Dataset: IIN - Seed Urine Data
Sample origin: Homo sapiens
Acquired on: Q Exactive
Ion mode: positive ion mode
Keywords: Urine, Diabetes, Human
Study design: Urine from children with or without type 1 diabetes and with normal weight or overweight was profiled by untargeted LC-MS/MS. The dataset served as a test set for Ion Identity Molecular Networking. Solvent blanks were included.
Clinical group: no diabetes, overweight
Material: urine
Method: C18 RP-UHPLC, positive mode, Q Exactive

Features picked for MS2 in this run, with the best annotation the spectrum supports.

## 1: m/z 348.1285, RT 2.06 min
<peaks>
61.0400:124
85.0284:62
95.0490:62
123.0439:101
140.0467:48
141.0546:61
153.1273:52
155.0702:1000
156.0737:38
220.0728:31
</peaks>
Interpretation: Ion C14H22NO9+, likely [M+NH4]+ of C14H18O9; structure open. Likely class: Organooxygen compounds.
Fragment ions: 85.0284 = C4H5O2+; 95.0490 = C6H7O+; 123.0439 = C7H7O2+; 141.0546 = C7H9O3+; 153.1273 = C10H17O+; 155.0702 = C8H11O3+

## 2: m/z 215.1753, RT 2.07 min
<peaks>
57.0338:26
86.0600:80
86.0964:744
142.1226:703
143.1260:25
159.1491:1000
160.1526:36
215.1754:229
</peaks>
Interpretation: Composition C11H23N2O2+; not identified further.
Fragment ions: 86.0600 = C4H8NO+; 86.0964 = C5H12N+; 142.1226 = C8H16NO+ (loss of C3H7NO); 159.1491 = C8H19N2O+ (loss of C3H4O); 215.1754 = C11H23N2O2+ (precursor)

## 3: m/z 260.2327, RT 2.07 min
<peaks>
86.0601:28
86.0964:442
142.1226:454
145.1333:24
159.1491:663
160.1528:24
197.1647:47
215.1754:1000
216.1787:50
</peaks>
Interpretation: Best ion formula, uncertain: C13H30N3O2+.
Fragment ions: 86.0964 = C5H12N+; 142.1226 = C8H16NO+; 159.1491 = C8H19N2O+; 197.1647 = C11H21N2O+ (loss of C2H9NO); 215.1754 = C11H23N2O2+ (loss of C2H7N)

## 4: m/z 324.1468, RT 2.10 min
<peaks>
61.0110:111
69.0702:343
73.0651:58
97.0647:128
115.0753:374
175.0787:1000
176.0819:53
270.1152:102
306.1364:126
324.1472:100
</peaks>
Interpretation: Ion C13H26NO6S+; neutral C13H25NO6S, RDBE 2; structure open.
Fragment ions: 61.0110 = C2H5S+; 69.0702 = C5H9+; 73.0651 = C4H9O+; 97.0647 = C6H9O+; 115.0753 = C6H11O2+; 175.0787 = C8H15O2S+; 270.1152 = C13H20NO3S+ (loss of 3 H2O); 306.1364 = C13H24NO5S+ (loss of H2O); 324.1472 = C13H26NO6S+ (precursor)

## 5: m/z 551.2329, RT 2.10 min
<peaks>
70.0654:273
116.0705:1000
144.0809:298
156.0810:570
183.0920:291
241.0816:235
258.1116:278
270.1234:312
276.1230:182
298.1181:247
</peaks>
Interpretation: Ion C25H35N4O10+, likely [M+H]+ of C25H34N4O10; structure open.
Fragment ions: 70.0654 = C4H8N+; 116.0705 = C5H10NO2+; 144.0809 = C10H10N+; 156.0810 = C11H10N+; 183.0920 = C12H11N2+; 241.0816 = C10H13N2O5+; 258.1116 = C15H16NO3+; 270.1234 = C15H16N3O2+; 276.1230 = C15H18NO4+; 298.1181 = C16H16N3O3+

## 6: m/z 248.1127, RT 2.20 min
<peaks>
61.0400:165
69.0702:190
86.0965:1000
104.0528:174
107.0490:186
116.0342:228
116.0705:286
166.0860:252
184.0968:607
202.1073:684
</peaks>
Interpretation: Ion C10H18NO6+, likely [M+H]+ of C10H17NO6; structure open.
Fragment ions: 69.0702 = C5H9+; 86.0965 = C5H12N+; 107.0490 = C7H7O+; 116.0342 = C4H6NO3+; 116.0705 = C5H10NO2+; 166.0860 = C9H12NO2+ (loss of CH6O4); 184.0968 = C9H14NO3+ (loss of CH2O2 + H2O); 202.1073 = C9H16NO4+ (loss of CH2O2)

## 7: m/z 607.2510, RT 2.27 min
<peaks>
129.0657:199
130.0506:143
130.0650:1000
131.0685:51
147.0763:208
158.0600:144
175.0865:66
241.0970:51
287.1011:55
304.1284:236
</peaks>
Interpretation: Composition C30H35N6O8+; not identified further.
Fragment ions: 129.0657 = C5H9N2O2+; 130.0506 = C5H8NO3+; 130.0650 = C9H8N+; 147.0763 = C5H11N2O3+; 158.0600 = C10H8NO+; 175.0865 = C10H11N2O+; 241.0970 = C14H13N2O2+; 304.1284 = C15H18N3O4+
Ranked candidates for C15H17N3O4 [2M+H]+: indol-3-ylacetylglutamine, NC(=O)CCC(NC(=O)Cc1c[nH]c2ccccc12)C(=O)O, p=30%; NC(=O)CCC(NC(=O)Cc1cc2ccccc2[nH]1)C(=O)O, p=10%; none of these, p=60%

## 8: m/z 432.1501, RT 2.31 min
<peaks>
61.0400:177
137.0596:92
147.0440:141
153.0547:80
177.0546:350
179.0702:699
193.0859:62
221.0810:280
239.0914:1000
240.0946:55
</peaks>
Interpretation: Ion C18H26NO11+, likely [M+NH4]+ of C18H22O11; structure open.
Fragment ions: 137.0596 = C8H9O2+; 147.0440 = C9H7O2+; 153.0547 = C8H9O3+; 177.0546 = C10H9O3+; 179.0702 = C10H11O3+; 193.0859 = C11H13O3+; 221.0810 = C12H13O4+; 239.0914 = C12H15O5+

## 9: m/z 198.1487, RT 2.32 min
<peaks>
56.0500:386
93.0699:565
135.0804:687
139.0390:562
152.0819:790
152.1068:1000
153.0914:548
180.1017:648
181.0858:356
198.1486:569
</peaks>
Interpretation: Composition C11H20NO2+; not identified further.
Fragment ions: 56.0500 = C3H6N+; 93.0699 = C7H9+; 135.0804 = C9H11O+ (loss of C2H9NO); 152.1068 = C9H14NO+ (loss of C2H6O); 153.0914 = C9H13O2+ (loss of C2H7N); 198.1486 = C11H20NO2+ (precursor)

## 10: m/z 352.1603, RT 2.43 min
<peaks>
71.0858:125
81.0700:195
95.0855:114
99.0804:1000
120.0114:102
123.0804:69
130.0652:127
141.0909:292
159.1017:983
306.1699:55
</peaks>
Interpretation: Ion C14H26NO9+, likely [M+NH4]+ of C14H22O9; structure open.
Fragment ions: 71.0858 = C5H11+; 81.0700 = C6H9+; 95.0855 = C7H11+; 99.0804 = C6H11O+; 123.0804 = C8H11O+; 141.0909 = C8H13O2+; 159.1017 = C8H15O3+

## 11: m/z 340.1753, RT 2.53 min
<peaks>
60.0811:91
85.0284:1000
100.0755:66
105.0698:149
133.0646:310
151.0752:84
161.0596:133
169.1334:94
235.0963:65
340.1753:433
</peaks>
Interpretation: Composition C17H26NO6+; not identified further.
Fragment ions: 60.0811 = C3H10N+; 85.0284 = C4H5O2+; 100.0755 = C5H10NO+; 105.0698 = C8H9+; 133.0646 = C9H9O+; 151.0752 = C9H11O2+; 161.0596 = C10H9O2+; 235.0963 = C13H15O4+; 340.1753 = C17H26NO6+ (precursor)

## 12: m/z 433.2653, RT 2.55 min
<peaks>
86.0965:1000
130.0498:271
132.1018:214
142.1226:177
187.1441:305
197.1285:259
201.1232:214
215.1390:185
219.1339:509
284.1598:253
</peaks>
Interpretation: Ion C19H37N4O7+, likely [M+H]+ of C19H36N4O7; structure open.
Fragment ions: 86.0965 = C5H12N+; 130.0498 = C5H8NO3+; 132.1018 = C6H14NO2+; 142.1226 = C8H16NO+; 187.1441 = C9H19N2O2+; 197.1285 = C10H17N2O2+; 201.1232 = C9H17N2O3+; 215.1390 = C10H19N2O3+; 219.1339 = C9H19N2O4+; 284.1598 = C13H22N3O4+

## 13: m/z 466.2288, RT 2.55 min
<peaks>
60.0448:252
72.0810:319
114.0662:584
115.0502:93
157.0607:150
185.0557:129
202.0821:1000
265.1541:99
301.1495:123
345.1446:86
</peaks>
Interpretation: Ion C21H32N5O7+, likely [M+H]+ of C21H31N5O7; structure open. Likely class: Polypeptides.
Fragment ions: 60.0448 = C2H6NO+; 72.0810 = C4H10N+; 114.0662 = C4H8N3O+; 115.0502 = C4H7N2O2+; 157.0607 = C6H9N2O3+; 185.0557 = C7H9N2O4+; 202.0821 = C7H12N3O4+; 265.1541 = C14H21N2O3+; 301.1495 = C12H21N4O5+; 345.1446 = C18H21N2O5+
Ranked candidates for C21H31N5O7 [M+H]+: CC(C)C(NC(=O)C(CC(N)=O)NC(=O)C(N)CO)C(=O)NC(Cc1ccccc1)C(=O)O (in silico), p=22%; none of these, p=78%

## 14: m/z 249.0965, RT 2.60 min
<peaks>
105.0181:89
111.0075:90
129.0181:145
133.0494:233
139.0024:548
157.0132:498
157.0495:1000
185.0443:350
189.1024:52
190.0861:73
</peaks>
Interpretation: Ion C10H17O7+, likely [M+H]+ of C10H16O7; structure open.
Fragment ions: 105.0181 = C3H5O4+; 111.0075 = C5H3O3+; 129.0181 = C5H5O4+; 133.0494 = C5H9O4+; 157.0495 = C7H9O4+ (loss of C3H8O3); 185.0443 = C8H9O5+ (loss of C2H8O2)
Ranked candidates for C10H16O7 [M+H]+: 5-ethoxy-3-ethoxycarbonyl-3-hydroxy-5-oxopentanoic acid, CCOC(=O)CC(O)(CC(=O)O)C(=O)OCC, p=30%; CCOC(=O)CC(O)(CC(=O)OCC)C(=O)O, p=29%; 2-ethoxy-2-(2-ethoxy-2-oxoethyl)butanedioic acid, CCOC(=O)CC(CC(=O)O)(OCC)C(=O)O, p=5%; none of these, p=36%

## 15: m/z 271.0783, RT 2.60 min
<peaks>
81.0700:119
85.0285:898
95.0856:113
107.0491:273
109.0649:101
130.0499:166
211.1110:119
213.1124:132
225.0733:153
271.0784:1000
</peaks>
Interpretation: Ion C10H16NaO7+, likely [M+Na]+ of C10H16O7; structure open.
Fragment ions: 81.0700 = C6H9+; 85.0285 = C4H5O2+; 95.0856 = C7H11+; 107.0491 = C7H7O+; 109.0649 = C7H9O+; 225.0733 = C9H14NaO5+ (loss of CH2O2); 271.0784 = C10H16NaO7+ (precursor)
Ranked candidates for C10H16O7 [M+Na]+: CCOC(=O)CC(O)(CC(=O)OCC)C(=O)O, p=26%; 5-ethoxy-3-ethoxycarbonyl-3-hydroxy-5-oxopentanoic acid, CCOC(=O)CC(O)(CC(=O)O)C(=O)OCC, p=12%; none of these, p=62%

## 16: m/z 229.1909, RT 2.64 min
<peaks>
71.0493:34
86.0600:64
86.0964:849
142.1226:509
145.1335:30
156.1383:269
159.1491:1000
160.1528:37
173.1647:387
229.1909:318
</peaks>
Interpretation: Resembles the [M+H]+ spectrum of a known compound (CCC(=O)NCCCCCNC(C)=O, m/z 201.1598); the precursor differs by +C2H4. 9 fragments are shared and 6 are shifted. Formula C12H24N2O2, [M+H]+. The scaffold is a hypothesis.
Fragment ions: 86.0600 = C4H8NO+; 86.0964 = C5H12N+; 142.1226 = C8H16NO+ (loss of C4H9NO); 145.1335 = C7H17N2O+ (loss of C5H8O); 156.1383 = C9H18NO+ (loss of C3H7NO); 159.1491 = C8H19N2O+ (loss of C4H6O); 173.1647 = C9H21N2O+ (loss of C3H4O); 229.1909 = C12H25N2O2+ (precursor)

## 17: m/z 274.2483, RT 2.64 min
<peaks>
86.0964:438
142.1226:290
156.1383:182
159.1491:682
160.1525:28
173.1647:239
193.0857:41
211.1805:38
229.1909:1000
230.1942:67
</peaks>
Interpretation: Best ion formula, uncertain: C14H32N3O2+.
Fragment ions: 86.0964 = C5H12N+; 142.1226 = C8H16NO+; 156.1383 = C9H18NO+; 159.1491 = C8H19N2O+; 173.1647 = C9H21N2O+; 229.1909 = C12H25N2O2+ (loss of C2H7N)

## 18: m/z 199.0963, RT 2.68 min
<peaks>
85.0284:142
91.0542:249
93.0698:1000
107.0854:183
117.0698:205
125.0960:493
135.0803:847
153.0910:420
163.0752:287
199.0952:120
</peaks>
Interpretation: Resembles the [M+H]+ spectrum of Alyxialactone (CC1C(O)CC2C(CO)C(=O)OCC12, m/z 201.1121); the precursor differs by -H2. 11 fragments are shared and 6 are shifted. So [M+H]+ of C10H14O4. The formula is firmer than the structure.
Fragment ions: 91.0542 = C7H7+; 93.0698 = C7H9+; 107.0854 = C8H11+ (loss of C2H4O4); 117.0698 = C9H9+ (loss of CH6O4); 125.0960 = C8H13O+ (loss of C2H2O3); 135.0803 = C9H11O+ (loss of CH2O2 + H2O); 153.0910 = C9H13O2+ (loss of CH2O2); 163.0752 = C10H11O2+ (loss of 2 H2O); 199.0952 = C10H15O4+ (precursor)

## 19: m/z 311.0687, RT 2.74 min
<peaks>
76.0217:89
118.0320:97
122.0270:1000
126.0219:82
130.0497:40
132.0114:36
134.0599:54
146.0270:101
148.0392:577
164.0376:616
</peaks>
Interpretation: Ion C13H15N2O5S+, likely [M+H]+ of C13H14N2O5S; structure open.
Fragment ions: 76.0217 = C2H6NS+; 118.0320 = C4H8NOS+; 122.0270 = C3H8NO2S+; 126.0219 = C2H8NO3S+; 130.0497 = C5H8NO3+; 134.0599 = C8H8NO+; 146.0270 = C5H8NO2S+; 148.0392 = C8H6NO2+; 164.0376 = C5H10NO3S+

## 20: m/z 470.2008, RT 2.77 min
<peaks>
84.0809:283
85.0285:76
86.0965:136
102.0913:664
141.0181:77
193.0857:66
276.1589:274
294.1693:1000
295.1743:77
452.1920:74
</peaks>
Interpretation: Best ion formula, uncertain: C22H32NO10+.
Fragment ions: 84.0809 = C5H10N+; 85.0285 = C4H5O2+; 86.0965 = C5H12N+; 102.0913 = C5H12NO+; 141.0181 = C6H5O4+; 193.0857 = C11H13O3+; 276.1589 = C16H22NO3+; 294.1693 = C16H24NO4+; 452.1920 = C22H30NO9+ (loss of H2O)

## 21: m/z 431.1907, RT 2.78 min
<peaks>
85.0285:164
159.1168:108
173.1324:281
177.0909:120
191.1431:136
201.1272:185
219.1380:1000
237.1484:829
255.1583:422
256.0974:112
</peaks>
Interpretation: Ion C20H31O10+, likely [M+H]+ of C20H30O10; structure open.
Fragment ions: 85.0285 = C4H5O2+; 159.1168 = C12H15+; 173.1324 = C13H17+; 177.0909 = C11H13O2+; 191.1431 = C13H19O+; 201.1272 = C14H17O+; 219.1380 = C14H19O2+; 237.1484 = C14H21O3+; 255.1583 = C14H23O4+

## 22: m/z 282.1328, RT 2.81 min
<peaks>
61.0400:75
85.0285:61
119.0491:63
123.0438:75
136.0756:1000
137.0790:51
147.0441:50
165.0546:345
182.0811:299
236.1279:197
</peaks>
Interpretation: Ion C14H20NO5+, likely [M+H]+ of C14H19NO5; structure open.
Fragment ions: 85.0285 = C4H5O2+; 119.0491 = C8H7O+; 123.0438 = C7H7O2+; 136.0756 = C8H10NO+; 147.0441 = C9H7O2+; 165.0546 = C9H9O3+; 182.0811 = C9H12NO3+; 236.1279 = C13H18NO3+ (loss of CH2O2)
Ranked candidates for C14H19NO5 [M+H]+: CC(C)C(O)C(=O)NC(Cc1ccc(O)cc1)C(=O)O (in silico), p=11%; none of these, p=89%

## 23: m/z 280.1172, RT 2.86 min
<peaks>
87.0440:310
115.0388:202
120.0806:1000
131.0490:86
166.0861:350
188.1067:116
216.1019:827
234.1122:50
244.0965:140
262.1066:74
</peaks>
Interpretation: Ion C14H18NO5+, likely [M+H]+ of C14H17NO5; structure open. Likely class: Carboxylic acids and derivatives.
Fragment ions: 87.0440 = C4H7O2+; 115.0388 = C5H7O3+; 120.0806 = C8H10N+; 131.0490 = C9H7O+; 166.0861 = C9H12NO2+; 188.1067 = C12H14NO+ (loss of C2H4O4); 216.1019 = C13H14NO2+ (loss of CH2O2 + H2O); 234.1122 = C13H16NO3+ (loss of CH2O2); 244.0965 = C14H14NO3+ (loss of 2 H2O); 262.1066 = C14H16NO4+ (loss of H2O)
Ranked candidates for C14H17NO5 [M+H]+: 5-[[(1S)-1-carboxy-2-phenylethyl]amino]-5-oxopentanoic acid, O=C(O)CCCC(=O)NC(Cc1ccccc1)C(=O)O, p=14%; CC(CC(=O)NC(Cc1ccccc1)C(=O)O)C(=O)O (in silico), p=4%; CC(CC(=O)O)C(=O)NC(Cc1ccccc1)C(=O)O (in silico), p=4%; none of these, p=78%

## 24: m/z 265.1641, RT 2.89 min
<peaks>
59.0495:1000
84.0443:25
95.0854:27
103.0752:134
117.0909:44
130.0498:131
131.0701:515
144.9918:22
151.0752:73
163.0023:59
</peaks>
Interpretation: Ion C12H25O6+, likely [M+H]+ of C12H24O6; structure open.
Fragment ions: 59.0495 = C3H7O+; 103.0752 = C5H11O2+; 117.0909 = C6H13O2+; 131.0701 = C6H11O3+; 151.0752 = C9H11O2+
Ranked candidates for C12H24O6 [M+H]+: 2-[2-(2-hydroxypropoxy)propoxy]propyl 2-hydroxypropanoate, CC(O)COC(C)COC(C)COC(=O)C(C)O, p=9%; CC(O)COC(C)COC(C)COC(C)C(=O)O (in silico), p=9%; none of these, p=82%

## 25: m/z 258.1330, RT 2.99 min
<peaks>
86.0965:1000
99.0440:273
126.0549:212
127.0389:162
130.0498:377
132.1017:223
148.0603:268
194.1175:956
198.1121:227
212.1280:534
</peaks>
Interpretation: Ion C12H20NO5+, likely [M+H]+ of C12H19NO5; structure open.
Fragment ions: 86.0965 = C5H12N+; 99.0440 = C5H7O2+; 126.0549 = C6H8NO2+; 127.0389 = C6H7O3+; 130.0498 = C5H8NO3+; 132.1017 = C6H14NO2+; 148.0603 = C5H10NO4+; 194.1175 = C11H16NO2+ (loss of CH2O2 + H2O); 198.1121 = C10H16NO3+ (loss of C2H4O2); 212.1280 = C11H18NO3+ (loss of CH2O2)
Ranked candidates for C12H19NO5 [M+H]+: 2-[[(E)-hept-2-enoyl]amino]pentanedioic acid, CCCCC=CC(=O)NC(CCC(=O)O)C(=O)O, p=18%; CCC(C)C(NC(=O)CC=CCC(=O)O)C(=O)O (in silico), p=3%; none of these, p=79%

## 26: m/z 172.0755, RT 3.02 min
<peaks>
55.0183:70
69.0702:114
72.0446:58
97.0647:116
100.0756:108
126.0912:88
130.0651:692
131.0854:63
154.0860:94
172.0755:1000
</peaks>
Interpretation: Composition C11H10NO+; not identified further.
Fragment ions: 55.0183 = C3H3O+; 72.0446 = C3H6NO+; 130.0651 = C9H8N+ (loss of C2H2O); 172.0755 = C11H10NO+ (precursor)

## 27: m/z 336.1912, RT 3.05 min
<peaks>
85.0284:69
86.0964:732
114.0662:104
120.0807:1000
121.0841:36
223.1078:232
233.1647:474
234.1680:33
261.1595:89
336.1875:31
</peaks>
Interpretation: Ion C17H26N3O4+, likely [M+H]+ of C17H25N3O4; structure open.
Fragment ions: 85.0284 = C4H5O2+; 86.0964 = C5H12N+; 114.0662 = C4H8N3O+; 120.0807 = C8H10N+; 223.1078 = C11H15N2O3+; 233.1647 = C14H21N2O+; 261.1595 = C15H21N2O2+ (loss of C2H5NO2)
Ranked candidates for C17H25N3O4 [M+H]+: Ile-Phe-Gly, CCC(C)C(N)C(=O)NC(Cc1ccccc1)C(=O)NCC(=O)O, p=48%; none of these, p=52%

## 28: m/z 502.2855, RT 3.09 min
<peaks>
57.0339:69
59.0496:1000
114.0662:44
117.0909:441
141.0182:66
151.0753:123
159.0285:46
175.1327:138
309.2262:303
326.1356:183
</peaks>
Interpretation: Ion C21H44NO12+, likely [M+NH4]+ of C21H40O12; structure open.
Fragment ions: 57.0339 = C3H5O+; 59.0496 = C3H7O+; 117.0909 = C6H13O2+; 141.0182 = C6H5O4+; 151.0753 = C9H11O2+; 159.0285 = C6H7O5+; 175.1327 = C9H19O3+; 309.2262 = C15H33O6+

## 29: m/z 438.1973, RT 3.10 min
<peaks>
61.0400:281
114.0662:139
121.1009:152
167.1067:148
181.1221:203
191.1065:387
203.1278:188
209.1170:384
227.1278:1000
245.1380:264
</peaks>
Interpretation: Ion C18H32NO11+, likely [M+NH4]+ of C18H28O11; structure open.
Fragment ions: 121.1009 = C9H13+; 167.1067 = C10H15O2+; 181.1221 = C11H17O2+; 191.1065 = C12H15O2+; 203.1278 = C10H19O4+; 209.1170 = C12H17O3+; 227.1278 = C12H19O4+; 245.1380 = C12H21O5+

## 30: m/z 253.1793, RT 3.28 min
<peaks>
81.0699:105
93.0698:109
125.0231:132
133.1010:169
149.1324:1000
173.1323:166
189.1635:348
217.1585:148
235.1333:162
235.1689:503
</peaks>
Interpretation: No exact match. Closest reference: parthenolide, C=C1C(=O)OC2C1CCC(C)=CCCC1(C)OC21 ([M+H]+ 249.1485), shifted by +4.0313 (+H4). 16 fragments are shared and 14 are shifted. Formula C15H24O3, [M+H]+. The link is tentative.
Fragment ions: 81.0699 = C6H9+; 93.0698 = C7H9+; 133.1010 = C10H13+; 149.1324 = C11H17+; 189.1635 = C14H21+ (loss of CH2O2 + H2O); 217.1585 = C15H21O+ (loss of 2 H2O); 235.1689 = C15H23O2+ (loss of H2O)

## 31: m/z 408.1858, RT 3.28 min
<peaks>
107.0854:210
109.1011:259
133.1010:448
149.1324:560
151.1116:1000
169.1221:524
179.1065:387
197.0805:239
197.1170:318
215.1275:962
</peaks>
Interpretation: Ion C17H30NO10+, likely [M+NH4]+ of C17H26O10; structure open.
Fragment ions: 107.0854 = C8H11+; 109.1011 = C8H13+; 133.1010 = C10H13+; 149.1324 = C11H17+; 151.1116 = C10H15O+; 169.1221 = C10H17O2+; 179.1065 = C11H15O2+; 197.0805 = C10H13O4+; 197.1170 = C11H17O3+; 215.1275 = C11H19O4+

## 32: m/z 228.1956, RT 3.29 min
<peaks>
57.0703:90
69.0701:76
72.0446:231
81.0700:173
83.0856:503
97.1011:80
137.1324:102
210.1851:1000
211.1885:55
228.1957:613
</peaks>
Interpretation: Composition C13H26NO2+; not identified further.
Fragment ions: 57.0703 = C4H9+; 69.0701 = C5H9+; 72.0446 = C3H6NO+; 81.0700 = C6H9+; 83.0856 = C6H11+; 97.1011 = C7H13+; 137.1324 = C10H17+ (loss of C3H9NO2); 210.1851 = C13H24NO+ (loss of H2O); 228.1957 = C13H26NO2+ (precursor)

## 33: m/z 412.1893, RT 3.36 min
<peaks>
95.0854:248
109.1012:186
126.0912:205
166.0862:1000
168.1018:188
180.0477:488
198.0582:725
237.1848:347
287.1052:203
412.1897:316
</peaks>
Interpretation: Composition C19H30N3O5S+; not identified further.
Fragment ions: 95.0854 = C7H11+; 109.1012 = C8H13+; 126.0912 = C7H12NO+; 166.0862 = C9H12NO2+; 168.1018 = C9H14NO2+; 180.0477 = C9H10NOS+; 198.0582 = C9H12NO2S+; 237.1848 = C15H25O2+; 287.1052 = C12H19N2O4S+; 412.1897 = C19H30N3O5S+ (precursor)

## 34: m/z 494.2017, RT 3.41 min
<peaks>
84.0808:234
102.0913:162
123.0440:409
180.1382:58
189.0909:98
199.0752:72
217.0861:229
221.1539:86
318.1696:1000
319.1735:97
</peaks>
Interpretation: Composition C24H32NO10+; not identified further.
Fragment ions: 84.0808 = C5H10N+; 102.0913 = C5H12NO+; 123.0440 = C7H7O2+; 180.1382 = C11H18NO+; 189.0909 = C12H13O2+; 199.0752 = C13H11O2+; 217.0861 = C13H13O3+; 221.1539 = C14H21O2+; 318.1696 = C18H24NO4+

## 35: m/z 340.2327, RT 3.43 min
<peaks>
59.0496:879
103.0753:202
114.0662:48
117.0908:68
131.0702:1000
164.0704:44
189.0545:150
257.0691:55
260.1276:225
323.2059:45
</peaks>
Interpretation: Ion C15H34NO7+, likely [M+NH4]+ of C15H30O7; structure open.
Fragment ions: 59.0496 = C3H7O+; 103.0753 = C5H11O2+; 117.0908 = C6H13O2+; 131.0702 = C6H11O3+; 164.0704 = C9H10NO2+; 323.2059 = C15H31O7+ (loss of NH3)
Ranked candidates for C15H30O7 [M+NH4]+: CC(O)COC(C)COC(C)COC(C)COC(C)C(=O)O (in silico), p=13%; none of these, p=87%

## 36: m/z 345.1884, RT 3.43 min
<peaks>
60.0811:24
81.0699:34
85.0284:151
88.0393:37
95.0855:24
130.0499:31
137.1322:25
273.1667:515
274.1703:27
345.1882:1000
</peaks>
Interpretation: Ion C15H30NaO7+, likely [M+Na]+ of C15H30O7; structure open. Another ion of the same compound would help confirm this.
Fragment ions: 81.0699 = C6H9+; 85.0284 = C4H5O2+; 95.0855 = C7H11+; 137.1322 = C10H17+; 273.1667 = C12H26NaO5+ (loss of C3H4O2); 345.1882 = C15H30NaO7+ (precursor)

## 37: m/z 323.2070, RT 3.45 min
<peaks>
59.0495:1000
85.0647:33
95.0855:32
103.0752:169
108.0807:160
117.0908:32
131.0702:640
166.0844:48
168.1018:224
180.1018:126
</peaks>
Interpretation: Ion C15H31O7+, likely [M+H]+ of C15H30O7; structure open.
Fragment ions: 59.0495 = C3H7O+; 103.0752 = C5H11O2+; 131.0702 = C6H11O3+
Ranked candidates for C15H30O7 [M+H]+: CC(O)COC(C)COC(C)COC(C)COC(C)C(=O)O (in silico), p=16%; CC(O)COC(C)COC(C)COC(C)COCCC(=O)O, p=3%; none of these, p=81%

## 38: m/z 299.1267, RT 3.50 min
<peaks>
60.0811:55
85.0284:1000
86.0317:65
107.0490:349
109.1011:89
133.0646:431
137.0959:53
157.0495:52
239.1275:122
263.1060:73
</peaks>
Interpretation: Composition C18H19O4+; not identified further.
Fragment ions: 85.0284 = C4H5O2+; 107.0490 = C7H7O+; 109.1011 = C8H13+; 133.0646 = C9H9O+; 137.0959 = C9H13O+; 157.0495 = C7H9O4+; 263.1060 = C18H15O2+ (loss of 2 H2O)
